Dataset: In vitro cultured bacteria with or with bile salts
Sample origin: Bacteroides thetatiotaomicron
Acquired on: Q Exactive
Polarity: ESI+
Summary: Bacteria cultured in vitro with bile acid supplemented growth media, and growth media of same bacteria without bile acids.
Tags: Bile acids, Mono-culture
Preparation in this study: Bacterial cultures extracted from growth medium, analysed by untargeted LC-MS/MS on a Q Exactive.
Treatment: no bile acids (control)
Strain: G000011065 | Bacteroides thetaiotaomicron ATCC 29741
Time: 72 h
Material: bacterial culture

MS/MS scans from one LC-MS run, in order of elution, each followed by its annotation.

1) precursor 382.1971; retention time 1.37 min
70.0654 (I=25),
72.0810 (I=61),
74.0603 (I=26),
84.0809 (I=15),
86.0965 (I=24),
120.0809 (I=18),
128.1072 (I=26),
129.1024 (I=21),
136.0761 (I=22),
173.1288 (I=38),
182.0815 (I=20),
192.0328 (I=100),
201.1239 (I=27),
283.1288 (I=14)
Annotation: Likely formula C18H27N3O6 ([M+H]+, ion C18H28N3O6+). Likely class: Polypeptides. (p = 0.95).
Peaks: m/z 70.0654 C4H8N+; m/z 72.0810 C4H10N+; m/z 74.0603 C3H8NO+; m/z 84.0809 C5H10N+; m/z 86.0965 C5H12N+; m/z 120.0809 C8H10N+; m/z 128.1072 C7H14NO+; m/z 129.1024 C6H13N2O+; m/z 136.0761 C8H10NO+; m/z 173.1288 C8H17N2O2+; m/z 182.0815 C9H12NO3+; m/z 201.1239 C9H17N2O3+; m/z 283.1288 C13H19N2O5+ (loss of C5H9NO)
Structure candidates for C18H27N3O6 [M+H]+, most likely first: Val-Thr-Tyr, CC(C)C(N)C(=O)NC(C(=O)NC(Cc1ccc(O)cc1)C(=O)O)C(C)O, p=0.52; Thr-Val-Tyr, CC(C)C(NC(=O)C(N)C(C)O)C(=O)NC(Cc1ccc(O)cc1)C(=O)O, p=0.03; none of these, p=0.45

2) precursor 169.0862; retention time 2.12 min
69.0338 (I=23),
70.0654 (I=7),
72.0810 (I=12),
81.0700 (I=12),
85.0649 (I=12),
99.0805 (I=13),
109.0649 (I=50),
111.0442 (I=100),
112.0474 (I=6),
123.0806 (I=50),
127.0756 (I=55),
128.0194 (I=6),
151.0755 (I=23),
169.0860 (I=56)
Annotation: Composition C9H13O3+; not identified further. (p = 1.00).
Peaks: m/z 69.0338 C4H5O+; m/z 81.0700 C6H9+ (loss of C3H4O3); m/z 85.0649 C5H9O+ (loss of C4H4O2); m/z 99.0805 C6H11O+ (loss of C3H2O2); m/z 109.0649 C7H9O+ (loss of C2H4O2); m/z 111.0442 C6H7O2+ (loss of C3H6O); m/z 123.0806 C8H11O+ (loss of CH2O2); m/z 127.0756 C7H11O2+ (loss of C2H2O); m/z 151.0755 C9H11O2+ (loss of H2O); m/z 169.0860 precursor
Structure candidates for C9H12O3 [M+H]+, most likely first: 3-methyl-2-(3-oxobutyl)-2H-furan-5-one, CC(=O)CCC1OC(=O)C=C1C, p=0.17; Epoxyoxophorone, CC1(C)CC(=O)C2OC2(C)C1=O, p=0.04; 2-(3-oxobutyl)cyclopentane-1,3-dione, CC(=O)CCC1C(=O)CCC1=O, p=0.03; CC(=O)CCC1=C(C)COC1=O (in silico), p=0.03; none of these, p=0.73

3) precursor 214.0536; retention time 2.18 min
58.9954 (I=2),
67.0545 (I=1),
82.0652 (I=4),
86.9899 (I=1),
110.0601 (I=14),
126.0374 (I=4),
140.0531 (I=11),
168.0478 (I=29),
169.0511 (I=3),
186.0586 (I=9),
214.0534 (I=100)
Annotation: Composition C9H12NO3S+; not identified further. (p = 0.97).
Peaks: m/z 58.9954 C2H3S+; m/z 67.0545 C5H7+; m/z 82.0652 C5H8N+; m/z 86.9899 C3H3OS+; m/z 110.0601 C6H8NO+; m/z 126.0374 C6H8NS+ (loss of C3H4O3); m/z 140.0531 C7H10NS+ (loss of C2H2O3); m/z 168.0478 C8H10NOS+ (loss of CH2O2); m/z 186.0586 C8H12NO2S+ (loss of CO); m/z 214.0534 precursor

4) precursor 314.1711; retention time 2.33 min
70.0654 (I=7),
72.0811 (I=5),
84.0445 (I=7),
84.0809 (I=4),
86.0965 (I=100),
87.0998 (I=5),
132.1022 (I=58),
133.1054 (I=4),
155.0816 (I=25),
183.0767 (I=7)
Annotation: Likely formula C14H23N3O5 ([M+H]+, ion C14H24N3O5+). (p = 0.86).
Peaks: m/z 70.0654 C4H8N+; m/z 72.0811 C4H10N+; m/z 84.0445 C4H6NO+; m/z 84.0809 C5H10N+; m/z 86.0965 C5H12N+; m/z 132.1022 C6H14NO2+; m/z 155.0816 C7H11N2O2+; m/z 183.0767 C8H11N2O3+
Structure candidates for C14H23N3O5 [M+H]+, most likely first: CCC(C)C(NC(=O)C(C)NC(=O)C1CCC(=O)N1)C(=O)O (in silico), p=0.08; CC(C)CC(NC(=O)C(C)NC(=O)C1CCC(=O)N1)C(=O)O (in silico), p=0.03; none of these, p=0.89

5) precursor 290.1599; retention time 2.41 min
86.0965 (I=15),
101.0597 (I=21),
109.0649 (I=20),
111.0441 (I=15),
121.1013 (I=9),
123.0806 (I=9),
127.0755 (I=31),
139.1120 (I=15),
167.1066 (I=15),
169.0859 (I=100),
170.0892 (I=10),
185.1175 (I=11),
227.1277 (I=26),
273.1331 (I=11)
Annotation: Composition C13H24NO6+; not identified further. (p = 0.99).
Peaks: m/z 101.0597 C5H9O2+; m/z 109.0649 C7H9O+; m/z 111.0441 C6H7O2+; m/z 121.1013 C9H13+; m/z 123.0806 C8H11O+; m/z 127.0755 C7H11O2+; m/z 139.1120 C9H15O+; m/z 167.1066 C10H15O2+; m/z 169.0859 C9H13O3+; m/z 185.1175 C10H17O3+; m/z 227.1277 C12H19O4+ (loss of CH5NO2); m/z 273.1331 C13H21O6+ (loss of NH3)

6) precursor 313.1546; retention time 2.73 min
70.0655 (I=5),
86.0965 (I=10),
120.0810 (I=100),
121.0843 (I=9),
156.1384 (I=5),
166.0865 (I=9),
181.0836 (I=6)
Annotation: Phe-Phe, NC(Cc1ccccc1)C(=O)NC(Cc1ccccc1)C(=O)O or a close isomer (C18H20N2O3, [M+H]+). (p = 0.92).
Peaks: m/z 70.0655 C4H8N+; m/z 86.0965 C5H12N+; m/z 120.0810 C8H10N+; m/z 166.0865 C9H12NO2+
Structure candidates for C18H20N2O3 [M+H]+, most likely first: Phe-Phe, NC(Cc1ccccc1)C(=O)NC(Cc1ccccc1)C(=O)O, p=0.92; none of these, p=0.08

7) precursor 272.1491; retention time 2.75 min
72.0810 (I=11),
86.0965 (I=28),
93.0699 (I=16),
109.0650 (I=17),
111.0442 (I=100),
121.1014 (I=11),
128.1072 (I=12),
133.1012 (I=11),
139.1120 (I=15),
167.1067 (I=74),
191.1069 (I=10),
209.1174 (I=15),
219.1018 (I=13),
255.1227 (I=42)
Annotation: Composition C13H22NO5+; not identified further. (p = 1.00).
Peaks: m/z 93.0699 C7H9+; m/z 109.0650 C7H9O+; m/z 111.0442 C6H7O2+; m/z 121.1014 C9H13+; m/z 133.1012 C10H13+; m/z 139.1120 C9H15O+; m/z 167.1067 C10H15O2+; m/z 191.1069 C12H15O2+ (loss of CH7NO3); m/z 209.1174 C12H17O3+ (loss of CH5NO2); m/z 219.1018 C13H15O3+ (loss of 2 H2O + NH3); m/z 255.1227 C13H19O5+ (loss of NH3)

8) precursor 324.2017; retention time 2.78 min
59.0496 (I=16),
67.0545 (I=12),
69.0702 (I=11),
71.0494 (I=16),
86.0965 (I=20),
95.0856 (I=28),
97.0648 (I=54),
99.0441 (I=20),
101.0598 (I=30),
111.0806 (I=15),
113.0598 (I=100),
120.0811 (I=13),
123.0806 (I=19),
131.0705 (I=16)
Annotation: Composition C14H30NO7+; not identified further. (p = 0.98).
Peaks: m/z 59.0496 C3H7O+; m/z 67.0545 C5H7+; m/z 69.0702 C5H9+; m/z 71.0494 C4H7O+; m/z 95.0856 C7H11+; m/z 97.0648 C6H9O+; m/z 99.0441 C5H7O2+; m/z 101.0598 C5H9O2+; m/z 111.0806 C7H11O+; m/z 113.0598 C6H9O2+; m/z 123.0806 C8H11O+; m/z 131.0705 C6H11O3+

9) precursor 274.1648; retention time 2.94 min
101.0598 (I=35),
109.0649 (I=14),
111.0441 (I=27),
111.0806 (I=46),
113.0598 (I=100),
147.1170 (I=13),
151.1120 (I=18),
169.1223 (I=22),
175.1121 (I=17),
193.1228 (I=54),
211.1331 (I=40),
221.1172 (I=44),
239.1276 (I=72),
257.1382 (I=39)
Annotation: Composition C13H24NO5+; not identified further. (p = 1.00).
Peaks: m/z 101.0598 C5H9O2+; m/z 109.0649 C7H9O+; m/z 111.0441 C6H7O2+; m/z 111.0806 C7H11O+; m/z 113.0598 C6H9O2+; m/z 147.1170 C11H15+; m/z 151.1120 C10H15O+; m/z 169.1223 C10H17O2+; m/z 175.1121 C12H15O+ (loss of CH9NO4); m/z 193.1228 C12H17O2+ (loss of CH7NO3); m/z 211.1331 C12H19O3+ (loss of CH5NO2); m/z 221.1172 C13H17O3+ (loss of 2 H2O + NH3); m/z 239.1276 C13H19O4+ (loss of H2O + NH3); m/z 257.1382 C13H21O5+ (loss of NH3)

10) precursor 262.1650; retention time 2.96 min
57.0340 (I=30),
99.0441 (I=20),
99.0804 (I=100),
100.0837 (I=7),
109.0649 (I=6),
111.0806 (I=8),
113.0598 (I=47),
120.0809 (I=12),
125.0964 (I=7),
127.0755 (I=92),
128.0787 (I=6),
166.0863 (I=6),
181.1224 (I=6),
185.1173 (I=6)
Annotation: Likely formula C12H20O5 ([M+NH4]+, ion C12H24NO5+). (p = 0.95).
Peaks: m/z 57.0340 C3H5O+; m/z 99.0441 C5H7O2+; m/z 99.0804 C6H11O+; m/z 109.0649 C7H9O+; m/z 111.0806 C7H11O+; m/z 113.0598 C6H9O2+; m/z 125.0964 C8H13O+; m/z 127.0755 C7H11O2+; m/z 166.0863 C9H12NO2+ (loss of C3H12O3); m/z 181.1224 C11H17O2+ (loss of CH7NO3); m/z 185.1173 C10H17O3+ (loss of C2H7NO2)

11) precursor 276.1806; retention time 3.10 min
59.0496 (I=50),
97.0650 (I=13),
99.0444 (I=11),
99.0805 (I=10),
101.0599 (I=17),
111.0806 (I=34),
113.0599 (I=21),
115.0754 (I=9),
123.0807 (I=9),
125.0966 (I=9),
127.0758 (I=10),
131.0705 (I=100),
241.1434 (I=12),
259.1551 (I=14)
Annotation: Composition C13H26NO5+; not identified further. (p = 0.97).
Peaks: m/z 59.0496 C3H7O+; m/z 97.0650 C6H9O+; m/z 99.0444 C5H7O2+; m/z 99.0805 C6H11O+; m/z 101.0599 C5H9O2+; m/z 111.0806 C7H11O+; m/z 113.0599 C6H9O2+; m/z 115.0754 C6H11O2+; m/z 123.0807 C8H11O+; m/z 125.0966 C8H13O+; m/z 127.0758 C7H11O2+; m/z 131.0705 C6H11O3+; m/z 241.1434 C13H21O4+ (loss of H2O + NH3); m/z 259.1551 C13H23O5+ (loss of NH3)

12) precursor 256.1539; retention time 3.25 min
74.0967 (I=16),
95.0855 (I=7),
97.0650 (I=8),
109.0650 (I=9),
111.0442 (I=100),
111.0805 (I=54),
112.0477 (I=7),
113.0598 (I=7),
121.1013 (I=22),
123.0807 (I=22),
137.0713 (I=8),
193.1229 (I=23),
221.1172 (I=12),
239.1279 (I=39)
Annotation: Composition C13H22NO4+; not identified further. (p = 1.00).
Peaks: m/z 95.0855 C7H11+; m/z 97.0650 C6H9O+; m/z 109.0650 C7H9O+; m/z 111.0442 C6H7O2+; m/z 111.0805 C7H11O+; m/z 113.0598 C6H9O2+; m/z 121.1013 C9H13+; m/z 123.0807 C8H11O+; m/z 193.1229 C12H17O2+ (loss of CH5NO2); m/z 221.1172 C13H17O3+ (loss of H2O + NH3); m/z 239.1279 C13H19O4+ (loss of NH3)
